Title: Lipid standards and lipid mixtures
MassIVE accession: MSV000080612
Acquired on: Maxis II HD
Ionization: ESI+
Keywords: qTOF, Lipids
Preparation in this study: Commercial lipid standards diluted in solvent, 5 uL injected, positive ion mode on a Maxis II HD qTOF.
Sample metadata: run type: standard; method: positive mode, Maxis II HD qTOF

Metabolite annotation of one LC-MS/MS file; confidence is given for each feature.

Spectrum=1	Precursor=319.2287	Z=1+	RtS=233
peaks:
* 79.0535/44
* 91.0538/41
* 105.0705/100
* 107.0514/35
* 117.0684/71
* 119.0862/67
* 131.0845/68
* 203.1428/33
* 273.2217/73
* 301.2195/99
The ion is C20H31O3+. Confidence 1.00.
Peak assignments: 273.2217 C19H29O+ (loss of CH2O2); 203.1428 C14H19O+; 131.0845 C10H11+; 119.0862 C9H11+; 105.0705 C8H9+; 91.0538 C7H7+; 79.0535 C6H7+
Chance of each structure for C20H32O4 [M+H-H2O]+: 0.28 Prostaglandin A1, CCCCCC(O)C=CC1C=CC(=O)C1CCCCCCC(=O)O; 0.12 CCCCCC(O)C=CC1=C(CCCCCCC(=O)O)CCC1=O; 0.11 CCCCCC1=C(C=CC(O)CCCCCCC(=O)O)C(=O)CC1; 0.06 CCCCCC(O)C=CC1CC(=O)C=C1CCCCCCC(=O)O; 0.05 CCCCC=CC=CC1C(O)CC(=O)C1CCCCCCC(=O)O; 0.38 other

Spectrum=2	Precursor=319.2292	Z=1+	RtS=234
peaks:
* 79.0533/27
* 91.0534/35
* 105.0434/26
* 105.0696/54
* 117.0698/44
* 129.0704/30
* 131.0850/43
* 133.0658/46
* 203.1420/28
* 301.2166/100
The ion is C20H31O3+. Confidence 1.00.
Peak assignments: 301.2166 C20H29O2+ (loss of H2O); 203.1420 C14H19O+; 133.0658 C9H9O+; 131.0850 C10H11+; 129.0704 C10H9+; 117.0698 C9H9+; 105.0696 C8H9+; 91.0534 C7H7+; 79.0533 C6H7+

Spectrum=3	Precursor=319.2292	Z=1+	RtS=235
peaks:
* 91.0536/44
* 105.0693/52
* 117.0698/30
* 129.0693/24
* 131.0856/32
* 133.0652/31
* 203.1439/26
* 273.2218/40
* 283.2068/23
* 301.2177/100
The ion is C20H31O3+. Confidence 1.00.
Peak assignments: 301.2177 C20H29O2+ (loss of H2O); 283.2068 C20H27O+ (loss of 2 H2O); 273.2218 C19H29O+ (loss of CH2O2); 203.1439 C14H19O+; 133.0652 C9H9O+; 131.0856 C10H11+; 129.0693 C10H9+; 117.0698 C9H9+; 105.0693 C8H9+; 91.0536 C7H7+

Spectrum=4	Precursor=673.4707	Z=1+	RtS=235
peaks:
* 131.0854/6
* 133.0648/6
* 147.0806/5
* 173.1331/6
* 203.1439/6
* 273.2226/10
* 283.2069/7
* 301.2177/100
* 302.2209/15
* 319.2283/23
The ion is C40H65O8+. Confidence 1.00.
Peak assignments: 319.2283 C20H31O3+; 301.2177 C20H29O2+; 283.2069 C20H27O+; 273.2226 C19H29O+; 203.1439 C14H19O+; 173.1331 C13H17+; 147.0806 C10H11O+; 133.0648 C9H9O+; 131.0854 C10H11+
Chance of each structure for C20H32O4 [2M+H]+: 0.30 Prostaglandin A1, CCCCCC(O)C=CC1C=CC(=O)C1CCCCCCC(=O)O; 0.04 CCCCCC(O)C=CC1=C(CCCCCCC(=O)O)CCC1=O; 0.66 other

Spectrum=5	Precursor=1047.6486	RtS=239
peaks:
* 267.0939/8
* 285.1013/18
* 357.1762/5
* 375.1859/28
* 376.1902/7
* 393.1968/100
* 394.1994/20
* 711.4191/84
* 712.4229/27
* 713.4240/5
Unassigned.

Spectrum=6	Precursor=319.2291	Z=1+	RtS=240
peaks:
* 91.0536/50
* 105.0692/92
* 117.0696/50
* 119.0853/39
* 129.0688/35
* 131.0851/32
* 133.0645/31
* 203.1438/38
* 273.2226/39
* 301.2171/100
The ion is C20H31O3+. Confidence 1.00.
Peak assignments: 301.2171 C20H29O2+ (loss of H2O); 273.2226 C19H29O+ (loss of CH2O2); 203.1438 C14H19O+; 133.0645 C9H9O+; 131.0851 C10H11+; 129.0688 C10H9+; 119.0853 C9H11+; 117.0696 C9H9+; 105.0692 C8H9+; 91.0536 C7H7+

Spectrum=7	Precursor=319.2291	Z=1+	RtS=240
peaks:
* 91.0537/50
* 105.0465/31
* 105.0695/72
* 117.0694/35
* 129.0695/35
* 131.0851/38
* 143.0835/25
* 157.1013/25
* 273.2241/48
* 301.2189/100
The ion is C20H31O3+. Confidence 1.00.
Peak assignments: 301.2189 C20H29O2+ (loss of H2O); 273.2241 C19H29O+ (loss of CH2O2); 157.1013 C12H13+; 131.0851 C10H11+; 129.0695 C10H9+; 117.0694 C9H9+; 105.0695 C8H9+; 91.0537 C7H7+

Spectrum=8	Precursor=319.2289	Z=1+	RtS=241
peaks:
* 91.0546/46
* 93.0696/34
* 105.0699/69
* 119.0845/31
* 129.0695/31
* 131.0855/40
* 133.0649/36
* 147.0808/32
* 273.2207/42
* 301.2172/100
The ion is C20H31O3+. Likely class: Fatty Acyls. Confidence 1.00.
Peak assignments: 301.2172 C20H29O2+ (loss of H2O); 273.2207 C19H29O+ (loss of CH2O2); 147.0808 C10H11O+; 133.0649 C9H9O+; 131.0855 C10H11+; 129.0695 C10H9+; 119.0845 C9H11+; 105.0699 C8H9+; 93.0696 C7H9+; 91.0546 C7H7+

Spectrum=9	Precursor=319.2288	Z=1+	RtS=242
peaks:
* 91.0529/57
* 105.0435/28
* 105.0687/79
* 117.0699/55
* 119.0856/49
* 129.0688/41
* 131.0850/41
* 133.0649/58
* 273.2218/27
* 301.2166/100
The ion is C20H31O3+. Confidence 1.00.
Peak assignments: 301.2166 C20H29O2+ (loss of H2O); 273.2218 C19H29O+ (loss of CH2O2); 133.0649 C9H9O+; 131.0850 C10H11+; 129.0688 C10H9+; 119.0856 C9H11+; 117.0699 C9H9+; 105.0687 C8H9+; 91.0529 C7H7+

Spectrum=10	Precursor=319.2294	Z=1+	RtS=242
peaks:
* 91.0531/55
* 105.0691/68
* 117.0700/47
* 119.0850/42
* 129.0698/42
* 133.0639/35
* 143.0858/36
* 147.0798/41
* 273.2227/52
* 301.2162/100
The ion is C20H31O3+. Confidence 1.00.
Peak assignments: 301.2162 C20H29O2+ (loss of H2O); 273.2227 C19H29O+ (loss of CH2O2); 147.0798 C10H11O+; 143.0858 C11H11+; 133.0639 C9H9O+; 129.0698 C10H9+; 119.0850 C9H11+; 117.0700 C9H9+; 105.0691 C8H9+; 91.0531 C7H7+

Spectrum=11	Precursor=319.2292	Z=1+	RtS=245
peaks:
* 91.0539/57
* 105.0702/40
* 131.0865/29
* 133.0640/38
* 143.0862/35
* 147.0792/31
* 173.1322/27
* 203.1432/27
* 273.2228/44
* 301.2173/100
The ion is C20H31O3+. Confidence 1.00.
Peak assignments: 301.2173 C20H29O2+ (loss of H2O); 273.2228 C19H29O+ (loss of CH2O2); 203.1432 C14H19O+; 173.1322 C13H17+; 147.0792 C10H11O+; 143.0862 C11H11+; 133.0640 C9H9O+; 131.0865 C10H11+; 105.0702 C8H9+; 91.0539 C7H7+

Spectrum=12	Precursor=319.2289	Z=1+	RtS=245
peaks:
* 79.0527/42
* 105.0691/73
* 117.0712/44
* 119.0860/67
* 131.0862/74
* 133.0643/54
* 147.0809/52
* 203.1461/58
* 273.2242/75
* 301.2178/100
The ion is C20H31O3+. Confidence 1.00.
Peak assignments: 301.2178 C20H29O2+ (loss of H2O); 273.2242 C19H29O+ (loss of CH2O2); 147.0809 C10H11O+; 133.0643 C9H9O+; 131.0862 C10H11+; 119.0860 C9H11+; 117.0712 C9H9+; 105.0691 C8H9+

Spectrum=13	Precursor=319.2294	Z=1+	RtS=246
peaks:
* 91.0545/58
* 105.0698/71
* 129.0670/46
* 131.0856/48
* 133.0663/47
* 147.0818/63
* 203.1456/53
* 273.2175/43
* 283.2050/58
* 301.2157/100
The ion is C20H31O3+. Confidence 1.00.
Peak assignments: 301.2157 C20H29O2+ (loss of H2O); 283.2050 C20H27O+ (loss of 2 H2O); 147.0818 C10H11O+; 133.0663 C9H9O+; 131.0856 C10H11+; 105.0698 C8H9+; 91.0545 C7H7+

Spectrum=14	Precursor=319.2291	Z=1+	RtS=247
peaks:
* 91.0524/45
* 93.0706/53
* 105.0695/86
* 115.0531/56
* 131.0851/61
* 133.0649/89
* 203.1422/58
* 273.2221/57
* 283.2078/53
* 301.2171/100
The ion is C20H31O3+. Confidence 1.00.
Peak assignments: 301.2171 C20H29O2+ (loss of H2O); 283.2078 C20H27O+ (loss of 2 H2O); 273.2221 C19H29O+ (loss of CH2O2); 203.1422 C14H19O+; 133.0649 C9H9O+; 131.0851 C10H11+; 115.0531 C9H7+; 105.0695 C8H9+; 93.0706 C7H9+

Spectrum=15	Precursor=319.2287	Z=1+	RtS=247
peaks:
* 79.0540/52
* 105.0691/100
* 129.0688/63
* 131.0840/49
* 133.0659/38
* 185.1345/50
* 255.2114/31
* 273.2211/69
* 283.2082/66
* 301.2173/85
The ion is C20H31O3+. Confidence 1.00.
Peak assignments: 301.2173 C20H29O2+ (loss of H2O); 283.2082 C20H27O+ (loss of 2 H2O); 273.2211 C19H29O+ (loss of CH2O2); 255.2114 C19H27+ (loss of CH2O2 + H2O); 185.1345 C14H17+; 133.0659 C9H9O+; 129.0688 C10H9+; 105.0691 C8H9+; 79.0540 C6H7+

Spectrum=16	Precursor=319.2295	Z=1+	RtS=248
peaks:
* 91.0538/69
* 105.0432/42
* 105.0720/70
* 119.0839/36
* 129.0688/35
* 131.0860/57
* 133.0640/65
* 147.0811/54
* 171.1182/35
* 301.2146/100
The ion is C20H31O3+. Confidence 1.00.
Peak assignments: 301.2146 C20H29O2+ (loss of H2O); 171.1182 C13H15+; 147.0811 C10H11O+; 133.0640 C9H9O+; 131.0860 C10H11+; 129.0688 C10H9+; 91.0538 C7H7+

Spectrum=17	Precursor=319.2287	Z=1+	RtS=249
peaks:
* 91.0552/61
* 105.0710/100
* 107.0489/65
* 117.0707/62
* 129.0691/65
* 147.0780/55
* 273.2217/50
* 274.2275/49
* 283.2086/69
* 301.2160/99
The ion is C20H31O3+. Confidence 1.00.
Peak assignments: 301.2160 C20H29O2+ (loss of H2O); 283.2086 C20H27O+ (loss of 2 H2O); 273.2217 C19H29O+ (loss of CH2O2); 129.0691 C10H9+; 117.0707 C9H9+; 107.0489 C7H7O+; 105.0710 C8H9+; 91.0552 C7H7+

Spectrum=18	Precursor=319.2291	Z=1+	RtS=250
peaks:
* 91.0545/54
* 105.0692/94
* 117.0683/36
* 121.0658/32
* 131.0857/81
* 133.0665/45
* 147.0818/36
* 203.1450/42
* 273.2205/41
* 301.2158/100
The ion is C20H31O3+. Confidence 1.00.
Peak assignments: 301.2158 C20H29O2+ (loss of H2O); 273.2205 C19H29O+ (loss of CH2O2); 203.1450 C14H19O+; 147.0818 C10H11O+; 131.0857 C10H11+; 121.0658 C8H9O+; 105.0692 C8H9+; 91.0545 C7H7+

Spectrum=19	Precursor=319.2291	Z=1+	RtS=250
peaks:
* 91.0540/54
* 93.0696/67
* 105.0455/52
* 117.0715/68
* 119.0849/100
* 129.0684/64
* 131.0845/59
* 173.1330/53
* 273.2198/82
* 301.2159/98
The ion is C20H31O3+. Confidence 1.00.
Peak assignments: 301.2159 C20H29O2+ (loss of H2O); 273.2198 C19H29O+ (loss of CH2O2); 173.1330 C13H17+; 131.0845 C10H11+; 119.0849 C9H11+; 117.0715 C9H9+; 93.0696 C7H9+; 91.0540 C7H7+

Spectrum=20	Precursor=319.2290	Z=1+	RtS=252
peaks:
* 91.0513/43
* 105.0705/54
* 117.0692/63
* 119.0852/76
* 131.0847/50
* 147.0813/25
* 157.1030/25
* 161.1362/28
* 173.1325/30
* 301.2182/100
The ion is C20H31O3+. Confidence 1.00.
Peak assignments: 301.2182 C20H29O2+ (loss of H2O); 173.1325 C13H17+; 147.0813 C10H11O+; 131.0847 C10H11+; 119.0852 C9H11+; 117.0692 C9H9+; 105.0705 C8H9+
